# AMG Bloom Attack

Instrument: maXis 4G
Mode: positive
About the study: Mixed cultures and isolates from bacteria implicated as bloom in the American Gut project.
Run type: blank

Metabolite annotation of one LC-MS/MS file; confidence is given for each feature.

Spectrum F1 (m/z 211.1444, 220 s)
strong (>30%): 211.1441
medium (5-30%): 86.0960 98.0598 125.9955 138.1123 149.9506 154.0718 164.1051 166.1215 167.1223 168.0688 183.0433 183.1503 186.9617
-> The ion is C11H19N2O2+. Likely class: Carboxylic acids and derivatives.
Candidates for C11H18N2O2 [M+H]+, with the chance of each: 0.17 Cyclo(proline-leucine), CC(C)CC1NC(=O)C2CCCN2C1=O; 0.83 other
Peak assignments: 86.0960: C5H12N+; 98.0598: C5H8NO+; 164.1051: C10H14NO+ (CH5NO lost); 166.1215: C10H16NO+ (CH3NO lost); 183.1503: C10H19N2O+ (CO lost); 211.1441: precursor

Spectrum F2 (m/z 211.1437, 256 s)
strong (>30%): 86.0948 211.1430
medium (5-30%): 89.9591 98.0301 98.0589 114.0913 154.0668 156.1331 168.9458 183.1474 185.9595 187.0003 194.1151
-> The ion is C11H19N2O2+.
Candidates for C11H18N2O2 [M+H]+, with the chance of each: 0.12 Cyclo(proline-leucine), CC(C)CC1NC(=O)C2CCCN2C1=O; 0.05 CCCCC1NC(=O)C2CCCN2C1=O; 0.83 other
Peak assignments: 86.0948: C5H12N+; 98.0589: C5H8NO+; 114.0913: C6H12NO+ (C5H7NO lost); 183.1474: C10H19N2O+ (CO lost); 194.1151: C11H16NO2+ (NH3 lost); 211.1430: precursor

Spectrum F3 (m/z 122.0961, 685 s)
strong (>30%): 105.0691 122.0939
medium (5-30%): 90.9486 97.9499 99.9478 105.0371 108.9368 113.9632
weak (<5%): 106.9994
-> The ion is C8H12N+.
Peak assignments: 105.0691: C8H9+ (NH3 lost)

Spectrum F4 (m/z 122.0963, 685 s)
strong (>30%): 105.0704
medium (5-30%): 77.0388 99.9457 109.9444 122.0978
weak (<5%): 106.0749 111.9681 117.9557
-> The ion is C8H12N+. Likely class: Benzene and substituted derivatives.
Peak assignments: 77.0388: C6H5+ (C2H7N lost); 105.0704: C8H9+ (NH3 lost); 122.0978: precursor

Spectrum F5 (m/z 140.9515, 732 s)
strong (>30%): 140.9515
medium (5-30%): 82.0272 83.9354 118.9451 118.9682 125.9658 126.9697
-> No confident match or formula.

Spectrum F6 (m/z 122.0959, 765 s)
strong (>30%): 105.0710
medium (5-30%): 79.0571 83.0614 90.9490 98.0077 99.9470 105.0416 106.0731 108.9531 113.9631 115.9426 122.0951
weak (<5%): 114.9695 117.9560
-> The ion is C8H12N+. Likely class: Benzene and substituted derivatives.
Peak assignments: 105.0710: C8H9+ (NH3 lost); 122.0951: precursor
